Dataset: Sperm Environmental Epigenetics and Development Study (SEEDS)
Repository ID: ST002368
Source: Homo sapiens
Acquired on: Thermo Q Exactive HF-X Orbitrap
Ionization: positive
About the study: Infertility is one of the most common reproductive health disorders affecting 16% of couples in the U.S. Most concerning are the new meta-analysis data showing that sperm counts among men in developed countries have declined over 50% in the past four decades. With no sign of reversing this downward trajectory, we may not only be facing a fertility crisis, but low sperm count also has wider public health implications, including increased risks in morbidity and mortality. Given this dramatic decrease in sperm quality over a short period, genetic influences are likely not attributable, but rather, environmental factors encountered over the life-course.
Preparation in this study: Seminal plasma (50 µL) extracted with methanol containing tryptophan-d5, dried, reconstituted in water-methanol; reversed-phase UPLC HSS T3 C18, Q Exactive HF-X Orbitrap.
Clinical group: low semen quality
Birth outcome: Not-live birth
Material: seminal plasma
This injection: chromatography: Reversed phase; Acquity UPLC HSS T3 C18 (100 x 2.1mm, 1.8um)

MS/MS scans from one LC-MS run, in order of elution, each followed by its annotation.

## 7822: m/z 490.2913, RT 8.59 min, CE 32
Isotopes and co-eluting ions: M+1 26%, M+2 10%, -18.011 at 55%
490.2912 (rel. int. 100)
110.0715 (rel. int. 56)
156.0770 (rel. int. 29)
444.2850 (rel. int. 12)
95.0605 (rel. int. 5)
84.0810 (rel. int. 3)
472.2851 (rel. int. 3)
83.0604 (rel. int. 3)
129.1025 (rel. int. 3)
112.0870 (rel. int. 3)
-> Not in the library, but it fragments like His-bMCA (CC(CCC(=O)NC(Cc1c[nH]cn1)C(=O)O)C1CCC2C3C(O)C(O)C4CC(O)CCC4(C)C3CCC12C) offset by -56.0626 = -C4H8. Ion C26H40N3O6+, neutral C26H39N3O6. The scaffold is a hypothesis.
Annotated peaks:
- 83.0604 C4H7N2+
- 95.0605 C5H7N2+
- 110.0715 C5H8N3+
- 156.0770 C6H10N3O2+
- 444.2850 C25H38N3O4+ (CH2O2 lost)
- 490.2912 C26H40N3O6+ precursor

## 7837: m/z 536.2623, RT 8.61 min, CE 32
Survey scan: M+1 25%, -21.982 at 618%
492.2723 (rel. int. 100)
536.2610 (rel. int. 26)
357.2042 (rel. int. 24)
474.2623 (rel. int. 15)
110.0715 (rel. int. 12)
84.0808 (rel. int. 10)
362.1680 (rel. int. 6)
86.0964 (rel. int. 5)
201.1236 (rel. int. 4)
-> Ion formula C29H39NNaO7+; adduct and structure open. Another ion of the same compound would help confirm this.
Annotated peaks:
- 84.0808 C5H10N+
- 86.0964 C5H12N+
- 357.2042 C20H30NaO4+
- 474.2623 C28H37NNaO4+ (CH2O3 lost)
- 492.2723 C28H39NNaO5+ (CO2 lost)
- 536.2610 C29H39NNaO7+ precursor

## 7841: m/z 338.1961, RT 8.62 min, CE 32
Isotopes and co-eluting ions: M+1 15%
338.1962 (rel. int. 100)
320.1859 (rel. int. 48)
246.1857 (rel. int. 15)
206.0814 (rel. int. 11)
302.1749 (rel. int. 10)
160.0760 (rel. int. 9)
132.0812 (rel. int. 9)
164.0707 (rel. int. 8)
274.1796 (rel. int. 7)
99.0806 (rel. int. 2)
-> C18H28NO5+; most likely C18H27NO5 as [M+H]+. No structure assigned.
Annotated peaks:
- 99.0806 C6H11O+
- 132.0812 C9H10N+
- 160.0760 C10H10NO+
- 164.0707 C9H10NO2+
- 206.0814 C11H12NO3+
- 246.1857 C16H24NO+ (C2H4O4 lost)
- 274.1796 C17H24NO2+ (CH2O2 + H2O lost)
- 302.1749 C18H24NO3+ (2 H2O lost)
- 320.1859 C18H26NO4+ (H2O lost)
- 338.1962 C18H28NO5+ precursor

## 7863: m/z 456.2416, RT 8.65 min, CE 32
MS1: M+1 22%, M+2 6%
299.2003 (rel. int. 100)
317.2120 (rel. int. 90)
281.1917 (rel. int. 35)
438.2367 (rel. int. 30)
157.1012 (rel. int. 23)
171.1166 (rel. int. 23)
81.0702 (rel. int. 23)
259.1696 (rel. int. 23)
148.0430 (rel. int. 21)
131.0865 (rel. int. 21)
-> Ion formula C23H38NO6S+; adduct and structure open.
Annotated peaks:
- 81.0702 C6H9+
- 131.0865 C10H11+
- 148.0430 C5H10NO2S+
- 157.1012 C12H13+
- 171.1166 C13H15+
- 259.1696 C17H23O2+
- 299.2003 C20H27O2+
- 317.2120 C20H29O3+

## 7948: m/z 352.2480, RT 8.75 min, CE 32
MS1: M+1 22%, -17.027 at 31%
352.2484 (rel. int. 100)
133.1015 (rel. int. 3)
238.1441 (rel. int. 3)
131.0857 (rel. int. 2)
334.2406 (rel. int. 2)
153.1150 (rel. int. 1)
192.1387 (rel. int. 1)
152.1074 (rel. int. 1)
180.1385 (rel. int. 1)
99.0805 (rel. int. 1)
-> Ion formula C20H34NO4+; adduct and structure open.
Annotated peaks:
- 99.0805 C6H11O+
- 131.0857 C10H11+
- 133.1015 C10H13+
- 152.1074 C9H14NO+
- 180.1385 C11H18NO+
- 192.1387 C12H18NO+
- 238.1441 C13H20NO3+
- 352.2484 C20H34NO4+ precursor

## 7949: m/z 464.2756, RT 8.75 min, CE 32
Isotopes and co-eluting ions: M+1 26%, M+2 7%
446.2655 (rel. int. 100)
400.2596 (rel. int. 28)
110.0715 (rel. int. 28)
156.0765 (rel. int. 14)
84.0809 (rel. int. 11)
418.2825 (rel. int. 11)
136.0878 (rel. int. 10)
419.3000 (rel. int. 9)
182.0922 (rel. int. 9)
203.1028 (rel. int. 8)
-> Ion formula C24H38N3O6+; adduct and structure open.
Annotated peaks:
- 84.0809 C5H10N+
- 110.0715 C5H8N3+
- 136.0878 C7H10N3+
- 156.0765 C6H10N3O2+
- 182.0922 C8H12N3O2+
- 203.1028 C8H15N2O4+
- 400.2596 C23H34N3O3+ (CH2O2 + H2O lost)
- 446.2655 C24H36N3O5+ (H2O lost)

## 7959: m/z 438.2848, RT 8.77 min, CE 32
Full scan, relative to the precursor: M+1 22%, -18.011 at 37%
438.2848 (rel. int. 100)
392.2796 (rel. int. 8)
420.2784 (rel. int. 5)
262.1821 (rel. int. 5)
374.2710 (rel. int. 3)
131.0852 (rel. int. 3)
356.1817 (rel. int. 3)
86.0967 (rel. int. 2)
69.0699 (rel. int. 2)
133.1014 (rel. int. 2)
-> Ion formula C24H40NO6+; adduct and structure open.
Annotated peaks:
- 69.0699 C5H9+
- 86.0967 C5H12N+
- 131.0852 C10H11+
- 133.1014 C10H13+
- 392.2796 C23H38NO4+ (CH2O2 lost)
- 438.2848 C24H40NO6+ precursor

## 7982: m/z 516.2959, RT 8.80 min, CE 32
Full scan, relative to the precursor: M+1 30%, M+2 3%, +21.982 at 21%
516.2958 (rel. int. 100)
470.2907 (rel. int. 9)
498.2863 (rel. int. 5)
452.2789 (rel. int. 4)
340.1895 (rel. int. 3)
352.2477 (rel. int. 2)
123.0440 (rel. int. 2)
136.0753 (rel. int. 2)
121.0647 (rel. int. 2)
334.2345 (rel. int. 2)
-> C29H42NO7+; most likely C29H41NO7 as [M+H]+. No structure assigned.
Annotated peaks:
- 121.0647 C8H9O+
- 123.0440 C7H7O2+
- 136.0753 C8H10NO+
- 340.1895 C18H28O6+•
- 352.2477 C20H34NO4+
- 452.2789 C28H38NO4+ (CH2O2 + H2O lost)
- 470.2907 C28H40NO5+ (CH2O2 lost)
- 498.2863 C29H40NO6+ (H2O lost)
- 516.2958 C29H42NO7+ precursor

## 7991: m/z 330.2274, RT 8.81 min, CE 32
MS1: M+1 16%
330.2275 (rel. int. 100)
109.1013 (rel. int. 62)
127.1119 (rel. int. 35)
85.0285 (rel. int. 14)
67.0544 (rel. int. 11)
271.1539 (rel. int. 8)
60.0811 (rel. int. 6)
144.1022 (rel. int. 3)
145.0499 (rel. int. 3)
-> C17H32NO5+; most likely C17H31NO5 as [M+H]+. No structure assigned.
Annotated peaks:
- 60.0811 C3H10N+
- 67.0544 C5H7+
- 85.0285 C4H5O2+
- 109.1013 C8H13+
- 127.1119 C8H15O+
- 144.1022 C7H14NO2+
- 145.0499 C6H9O4+
- 271.1539 C14H23O5+ (C3H9N lost)
- 330.2275 C17H32NO5+ precursor

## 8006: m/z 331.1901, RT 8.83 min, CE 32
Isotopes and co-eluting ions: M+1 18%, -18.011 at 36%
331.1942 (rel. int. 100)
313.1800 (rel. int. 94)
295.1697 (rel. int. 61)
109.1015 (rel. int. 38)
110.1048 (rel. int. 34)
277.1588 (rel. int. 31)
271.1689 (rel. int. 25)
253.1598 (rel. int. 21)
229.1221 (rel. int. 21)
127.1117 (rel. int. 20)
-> No annotation.

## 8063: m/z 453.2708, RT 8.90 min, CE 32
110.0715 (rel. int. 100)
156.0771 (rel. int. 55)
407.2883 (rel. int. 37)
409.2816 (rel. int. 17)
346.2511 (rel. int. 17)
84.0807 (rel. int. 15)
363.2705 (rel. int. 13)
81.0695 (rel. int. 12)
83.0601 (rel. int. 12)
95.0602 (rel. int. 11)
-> C22H37N4O6+; most likely C22H36N4O6 as [M+H]+. No structure assigned. Class: Carboxylic acids and derivatives.
Annotated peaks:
- 81.0695 C6H9+
- 83.0601 C4H7N2+
- 84.0807 C5H10N+
- 95.0602 C5H7N2+
- 110.0715 C5H8N3+
- 156.0771 C6H10N3O2+
- 409.2816 C21H37N4O4+ (CO2 lost)

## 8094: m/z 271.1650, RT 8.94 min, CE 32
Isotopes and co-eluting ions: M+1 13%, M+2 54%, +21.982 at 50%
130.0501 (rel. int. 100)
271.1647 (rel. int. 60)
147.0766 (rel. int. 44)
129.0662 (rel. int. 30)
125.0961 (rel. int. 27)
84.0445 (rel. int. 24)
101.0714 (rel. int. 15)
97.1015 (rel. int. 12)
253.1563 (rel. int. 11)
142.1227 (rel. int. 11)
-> [M+H]+ of FA 8:1 amide of glutamine, C13H22N2O4; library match, given at the level the spectrum supports. Double-bond position and branching are not determined.
Annotated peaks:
- 84.0445 C4H6NO+
- 97.1015 C7H13+
- 101.0714 C4H9N2O+
- 125.0961 C8H13O+
- 129.0662 C5H9N2O2+
- 130.0501 C5H8NO3+
- 142.1227 C8H16NO+
- 147.0766 C5H11N2O3+
- 271.1647 C13H23N2O4+ precursor

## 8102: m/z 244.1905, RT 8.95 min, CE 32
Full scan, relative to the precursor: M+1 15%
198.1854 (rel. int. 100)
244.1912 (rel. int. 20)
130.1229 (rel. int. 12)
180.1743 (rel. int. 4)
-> C13H26NO3+; most likely C13H25NO3 as [M+H]+. No structure assigned.
Annotated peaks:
- 130.1229 C7H16NO+
- 180.1743 C12H22N+ (CH2O2 + H2O lost)
- 198.1854 C12H24NO+ (CH2O2 lost)
- 244.1912 C13H26NO3+ precursor

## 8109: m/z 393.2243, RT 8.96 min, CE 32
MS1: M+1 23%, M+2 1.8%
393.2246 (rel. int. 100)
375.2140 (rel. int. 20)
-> Ion formula C20H34NaO6+; adduct and structure open.
Structure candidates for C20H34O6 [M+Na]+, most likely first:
- 6-keto-PGF1a, CCCCCC(O)C=CC1C(O)CC(O)C1CC(=O)CCCCC(=O)O (36%)
- grayanotoxin III, CC1(O)CC23CC(O)C4(O)C(CC(O)C4(C)C)C(C)(O)C2CCC1C3O (6%)
- CC1(O)CC23CC1CCC2C(C)(O)C1CC(O)C(C)(C)C1(O)C(O)C3O (6%)
- not listed (52%)
Annotated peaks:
- 375.2140 C20H32NaO5+ (H2O lost)
- 393.2246 C20H34NaO6+ precursor

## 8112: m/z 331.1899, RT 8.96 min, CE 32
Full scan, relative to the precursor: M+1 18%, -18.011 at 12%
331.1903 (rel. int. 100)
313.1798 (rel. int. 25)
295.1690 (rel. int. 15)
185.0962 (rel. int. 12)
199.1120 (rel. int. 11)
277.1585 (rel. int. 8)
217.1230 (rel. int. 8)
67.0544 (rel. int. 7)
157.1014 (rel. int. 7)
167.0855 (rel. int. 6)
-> Ion formula C20H27O4+; adduct and structure open.
Annotated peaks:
- 67.0544 C5H7+
- 157.1014 C12H13+
- 167.0855 C13H11+
- 185.0962 C13H13O+
- 199.1120 C14H15O+
- 217.1230 C14H17O2+
- 277.1585 C20H21O+ (3 H2O lost)
- 295.1690 C20H23O2+ (2 H2O lost)
- 313.1798 C20H25O3+ (H2O lost)
- 331.1903 C20H27O4+ precursor

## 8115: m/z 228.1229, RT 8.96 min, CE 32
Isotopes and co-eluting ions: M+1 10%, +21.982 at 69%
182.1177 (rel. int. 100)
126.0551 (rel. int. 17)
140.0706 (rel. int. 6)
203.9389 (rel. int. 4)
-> C11H18NO4+; most likely C11H17NO4 as [M+H]+. No structure assigned.
Structure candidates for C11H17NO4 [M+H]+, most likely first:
- 2-(2,6-dioxopiperidin-1-yl)-4-methylpentanoic acid, CC(C)CC(C(=O)O)N1C(=O)CCCC1=O (14%)
- 2-(2,6-dioxopiperidin-1-yl)-3-methylpentanoic acid, CCC(C)C(C(=O)O)N1C(=O)CCCC1=O (14%)
- 2-(2,6-dioxopiperidin-1-yl)hexanoic acid, CCCCC(C(=O)O)N1C(=O)CCCC1=O (8%)
- not listed (64%)
Annotated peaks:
- 126.0551 C6H8NO2+
- 140.0706 C7H10NO2+ (C4H8O2 lost)
- 182.1177 C10H16NO2+ (CH2O2 lost)

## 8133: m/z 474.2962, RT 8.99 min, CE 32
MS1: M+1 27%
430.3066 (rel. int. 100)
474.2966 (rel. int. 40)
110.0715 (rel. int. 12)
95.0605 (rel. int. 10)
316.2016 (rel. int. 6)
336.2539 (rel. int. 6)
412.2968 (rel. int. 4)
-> Ion formula C26H40N3O5+; adduct and structure open.
Annotated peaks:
- 95.0605 C5H7N2+
- 110.0715 C5H8N3+
- 316.2016 C18H26N3O2+
- 336.2539 C20H34NO3+
- 412.2968 C25H38N3O2+ (CH2O3 lost)
- 430.3066 C25H40N3O3+ (CO2 lost)
- 474.2966 C26H40N3O5+ precursor

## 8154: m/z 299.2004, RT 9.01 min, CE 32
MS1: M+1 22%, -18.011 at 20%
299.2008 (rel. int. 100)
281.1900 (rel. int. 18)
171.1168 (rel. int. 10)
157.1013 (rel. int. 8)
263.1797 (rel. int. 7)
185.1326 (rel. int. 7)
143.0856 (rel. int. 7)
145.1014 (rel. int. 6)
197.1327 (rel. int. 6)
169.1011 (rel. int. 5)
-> Ion formula C20H27O2+; adduct and structure open.
Annotated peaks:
- 143.0856 C11H11+
- 145.1014 C11H13+
- 157.1013 C12H13+
- 169.1011 C13H13+
- 171.1168 C13H15+
- 185.1326 C14H17+
- 197.1327 C15H17+
- 263.1797 C20H23+ (2 H2O lost)
- 281.1900 C20H25O+ (H2O lost)
- 299.2008 C20H27O2+ precursor

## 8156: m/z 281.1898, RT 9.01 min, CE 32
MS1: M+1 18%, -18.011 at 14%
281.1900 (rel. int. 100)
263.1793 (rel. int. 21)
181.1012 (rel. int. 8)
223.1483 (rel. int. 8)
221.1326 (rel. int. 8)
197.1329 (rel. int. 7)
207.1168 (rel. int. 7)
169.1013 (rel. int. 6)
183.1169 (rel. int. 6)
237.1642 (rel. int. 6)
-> Ion formula C20H25O+; adduct and structure open. May be an in-source fragment of 8154.
Annotated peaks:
- 169.1013 C13H13+
- 181.1012 C14H13+
- 183.1169 C14H15+ (C6H10O lost)
- 197.1329 C15H17+ (C5H8O lost)
- 207.1168 C16H15+ (C4H10O lost)
- 221.1326 C17H17+ (C3H8O lost)
- 223.1483 C17H19+ (C3H6O lost)
- 237.1642 C18H21+ (C2H4O lost)
- 263.1793 C20H23+ (H2O lost)
- 281.1900 C20H25O+ precursor

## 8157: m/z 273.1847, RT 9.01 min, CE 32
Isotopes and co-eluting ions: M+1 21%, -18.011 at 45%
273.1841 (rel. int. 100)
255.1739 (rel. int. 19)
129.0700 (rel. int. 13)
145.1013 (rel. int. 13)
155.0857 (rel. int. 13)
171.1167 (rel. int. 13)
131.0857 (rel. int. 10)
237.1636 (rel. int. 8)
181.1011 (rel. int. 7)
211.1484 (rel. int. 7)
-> Ion formula C18H25O2+; adduct and structure open.
Annotated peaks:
- 129.0700 C10H9+
- 131.0857 C10H11+
- 145.1013 C11H13+
- 155.0857 C12H11+
- 171.1167 C13H15+
- 211.1484 C16H19+ (C2H6O2 lost)
- 237.1636 C18H21+ (2 H2O lost)
- 255.1739 C18H23O+ (H2O lost)
- 273.1841 C18H25O2+ precursor
